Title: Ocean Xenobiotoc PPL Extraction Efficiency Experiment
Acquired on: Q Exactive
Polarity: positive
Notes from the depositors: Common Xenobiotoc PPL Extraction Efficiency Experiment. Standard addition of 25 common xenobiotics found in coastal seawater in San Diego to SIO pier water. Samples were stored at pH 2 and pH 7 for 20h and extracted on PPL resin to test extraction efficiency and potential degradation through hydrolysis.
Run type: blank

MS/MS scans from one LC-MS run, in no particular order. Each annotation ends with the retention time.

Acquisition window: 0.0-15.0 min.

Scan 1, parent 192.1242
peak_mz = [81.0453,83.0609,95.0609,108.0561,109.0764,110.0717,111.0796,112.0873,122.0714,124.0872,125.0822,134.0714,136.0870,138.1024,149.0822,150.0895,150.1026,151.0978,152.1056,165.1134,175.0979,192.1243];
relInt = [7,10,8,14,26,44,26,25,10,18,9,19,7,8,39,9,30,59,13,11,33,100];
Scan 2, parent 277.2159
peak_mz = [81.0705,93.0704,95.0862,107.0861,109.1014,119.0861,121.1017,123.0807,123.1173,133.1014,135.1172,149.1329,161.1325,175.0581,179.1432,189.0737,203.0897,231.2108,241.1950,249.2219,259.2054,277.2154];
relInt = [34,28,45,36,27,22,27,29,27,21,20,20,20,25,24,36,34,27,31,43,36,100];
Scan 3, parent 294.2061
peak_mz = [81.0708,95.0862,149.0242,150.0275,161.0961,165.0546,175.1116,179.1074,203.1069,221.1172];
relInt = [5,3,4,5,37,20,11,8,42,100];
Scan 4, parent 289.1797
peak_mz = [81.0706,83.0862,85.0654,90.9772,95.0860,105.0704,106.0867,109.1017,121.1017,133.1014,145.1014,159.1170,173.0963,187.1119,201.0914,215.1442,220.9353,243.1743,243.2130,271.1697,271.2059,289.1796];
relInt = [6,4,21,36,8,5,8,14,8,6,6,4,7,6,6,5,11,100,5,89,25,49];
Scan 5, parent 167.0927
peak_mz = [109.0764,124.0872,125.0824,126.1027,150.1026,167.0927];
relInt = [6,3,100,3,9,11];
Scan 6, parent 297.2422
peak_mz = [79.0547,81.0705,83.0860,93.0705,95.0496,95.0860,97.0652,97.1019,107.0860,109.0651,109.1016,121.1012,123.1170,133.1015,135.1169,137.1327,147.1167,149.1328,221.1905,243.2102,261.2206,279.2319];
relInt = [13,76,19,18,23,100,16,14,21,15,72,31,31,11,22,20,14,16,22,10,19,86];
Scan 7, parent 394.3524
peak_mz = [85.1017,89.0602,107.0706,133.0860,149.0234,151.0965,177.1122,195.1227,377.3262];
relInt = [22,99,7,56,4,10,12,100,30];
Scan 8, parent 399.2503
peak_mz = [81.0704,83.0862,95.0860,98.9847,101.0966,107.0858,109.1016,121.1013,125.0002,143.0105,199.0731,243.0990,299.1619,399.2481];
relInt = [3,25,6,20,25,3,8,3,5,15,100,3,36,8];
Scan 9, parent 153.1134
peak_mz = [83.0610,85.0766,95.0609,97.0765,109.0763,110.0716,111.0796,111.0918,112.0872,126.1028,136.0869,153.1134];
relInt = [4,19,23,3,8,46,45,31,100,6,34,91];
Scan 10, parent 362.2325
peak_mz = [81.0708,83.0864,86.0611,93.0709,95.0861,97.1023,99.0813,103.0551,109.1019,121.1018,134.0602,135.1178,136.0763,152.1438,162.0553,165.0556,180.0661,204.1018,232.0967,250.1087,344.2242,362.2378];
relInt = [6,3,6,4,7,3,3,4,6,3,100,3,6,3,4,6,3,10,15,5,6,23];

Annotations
1 (192.1242): Ion formula C9H14N5+; adduct and structure open. It comes off at 11.2 min.
Peak formulas, by exact mass: 81.0453: C4H5N2+; 83.0609: C4H7N2+; 95.0609: C5H7N2+ (C4H7N3 lost); 108.0561: C5H6N3+ (C4H8N2 lost); 109.0764: C6H9N2+ (C3H5N3 lost); 110.0717: C5H8N3+ (C4H6N2 lost); 112.0873: C5H10N3+ (C4H4N2 lost); 122.0714: C6H8N3+ (C3H6N2 lost); 124.0872: C6H10N3+ (C3H4N2 lost); 125.0822: C5H9N4+ (C4H5N lost); 134.0714: C7H8N3+ (C2H6N2 lost); 136.0870: C7H10N3+ (C2H4N2 lost); 138.1024: C7H12N3+ (C2H2N2 lost); 149.0822: C7H9N4+ (C2H5N lost); 150.0895: C7H10N4+•; 150.1026: C8H12N3+ (CH2N2 lost); 151.0978: C7H11N4+ (C2H3N lost); 152.1056: C7H12N4+•; 165.1134: C8H13N4+ (HCN lost); 175.0979: C9H11N4+ (NH3 lost); 192.1243: C9H14N5+ (precursor)
2 (277.2159): Ion formula C18H29O2+; adduct and structure open. It comes off at 10.1 min.
Peak formulas, by exact mass: 81.0705: C6H9+; 93.0704: C7H9+; 95.0862: C7H11+; 107.0861: C8H11+; 109.1014: C8H13+; 119.0861: C9H11+; 121.1017: C9H13+; 123.1173: C9H15+; 133.1014: C10H13+; 135.1172: C10H15+; 149.1329: C11H17+; 161.1325: C12H17+; 179.1432: C12H19O+ (C6H10O lost); 231.2108: C17H27+ (CH2O2 lost); 241.1950: C18H25+ (2 H2O lost); 249.2219: C17H29O+ (CO lost); 259.2054: C18H27O+ (H2O lost); 277.2154: C18H29O2+ (precursor)
3 (294.2061): Ion formula C17H28NO3+; adduct and structure open. It comes off at 10.4 min.
Peak formulas, by exact mass: 81.0708: C6H9+; 161.0961: C11H13O+; 165.0546: C9H9O3+; 175.1116: C12H15O+; 179.1074: C11H15O2+; 221.1172: C13H17O3+ (C4H11N lost)
4 (289.1797): Ion formula C18H25O3+; adduct and structure open. Possibly formed in the source. It comes off at 9.9 min.
Peak formulas, by exact mass: 81.0706: C6H9+; 83.0862: C6H11+; 85.0654: C5H9O+; 95.0860: C7H11+; 105.0704: C8H9+; 109.1017: C8H13+; 121.1017: C9H13+; 133.1014: C10H13+; 145.1014: C11H13+; 159.1170: C12H15+; 173.0963: C12H13O+; 187.1119: C13H15O+; 201.0914: C13H13O2+ (C5H12O lost); 215.1442: C15H19O+ (C3H6O2 lost); 243.1743: C17H23O+ (CH2O2 lost); 271.1697: C18H23O2+ (H2O lost); 289.1796: C18H25O3+ (precursor)
5 (167.0927): Likely formula C7H10N4O ([M+H]+, ion C7H11N4O+). Class: Organonitrogen compounds. It comes off at 11.2 min.
Structure candidates for C7H10N4O [M+H]+, most likely first: CC(=O)Nc1nc(C)nc(C)n1 (in silico) 6%; CC(=O)Nc1nnc(C)c(C)n1 (in silico) 5%; N-[6-(methylamino)pyrimidin-4-yl]acetamide, CNc1cc(NC(C)=O)ncn1 4%; not listed 85%
Peak formulas, by exact mass: 109.0764: C6H9N2+ (CH2N2O lost); 125.0824: C5H9N4+ (C2H2O lost); 167.0927: C7H11N4O+ (precursor)
6 (297.2422): Ion formula C18H33O3+; adduct and structure open. It comes off at 10.5 min.
Peak formulas, by exact mass: 79.0547: C6H7+; 81.0705: C6H9+; 83.0860: C6H11+; 93.0705: C7H9+; 95.0496: C6H7O+; 95.0860: C7H11+; 97.0652: C6H9O+; 97.1019: C7H13+; 107.0860: C8H11+; 109.0651: C7H9O+; 109.1016: C8H13+; 121.1012: C9H13+; 123.1170: C9H15+; 133.1015: C10H13+; 135.1169: C10H15+; 137.1327: C10H17+; 147.1167: C11H15+; 149.1328: C11H17+; 221.1905: C15H25O+ (C3H8O2 lost); 279.2319: C18H31O2+ (H2O lost)
7 (394.3524): Likely formula C21H44O5 ([M+NH4]+, ion C21H48NO5+). Class: Organooxygen compounds. It comes off at 10.9 min.
Structure candidates for C21H44O5 [M+NH4]+, most likely first: 2-[2-[2-(2-tridecoxyethoxy)ethoxy]ethoxy]ethanol, CCCCCCCCCCCCCOCCOCCOCCOCCO 13%; 2-[2-[2-(2-tridecan-7-yloxyethoxy)ethoxy]ethoxy]ethanol, CCCCCCC(CCCCCC)OCCOCCOCCOCCO 6%; CCCCCCCCCCCC(C)OCCOCCOCCOCCO (in silico) 4%; not listed 77%
Peak formulas, by exact mass: 85.1017: C6H13+; 107.0706: C4H11O3+; 151.0965: C6H15O4+; 195.1227: C8H19O5+; 377.3262: C21H45O5+ (NH3 lost)
8 (399.2503): Formula C18H39O7P, ion [M+H]+. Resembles Tri(butoxyethyl)phosphate (CCCCOCCOP(=O)(OCCOCCCC)OCCOCCCC) but not peak for peak; possibly an isomer. It comes off at 10.5 min.
Peak formulas, by exact mass: 83.0862: C6H11+; 98.9847: H4O4P+; 101.0966: C6H13O+; 125.0002: C2H6O4P+; 143.0105: C2H8O5P+; 199.0731: C6H16O5P+; 243.0990: C8H20O6P+; 299.1619: C12H28O6P+; 399.2481: C18H40O7P+ (precursor)
9 (153.1134): Ion formula C7H13N4+; adduct and structure open. It comes off at 11.0 min.
Peak formulas, by exact mass: 85.0766: C4H9N2+ (C3H4N2 lost); 95.0609: C5H7N2+ (C2H6N2 lost); 109.0763: C6H9N2+ (CH4N2 lost); 110.0716: C5H8N3+ (C2H5N lost); 111.0918: C6H11N2+ (CH2N2 lost); 112.0872: C5H10N3+ (C2H3N lost); 126.1028: C6H12N3+ (HCN lost); 136.0869: C7H10N3+ (NH3 lost); 153.1134: C7H13N4+ (precursor)
10 (362.2325): Ion formula C21H32NO4+; adduct and structure open. It comes off at 10.0 min.
Peak formulas, by exact mass: 81.0708: C6H9+; 86.0611: C4H8NO+; 95.0861: C7H11+; 109.1019: C8H13+; 134.0602: C8H8NO+; 136.0763: C8H10NO+; 165.0556: C9H9O3+; 204.1018: C12H14NO2+; 232.0967: C13H14NO3+; 250.1087: C13H16NO4+; 344.2242: C21H30NO3+ (H2O lost); 362.2378: C21H32NO4+ (precursor)
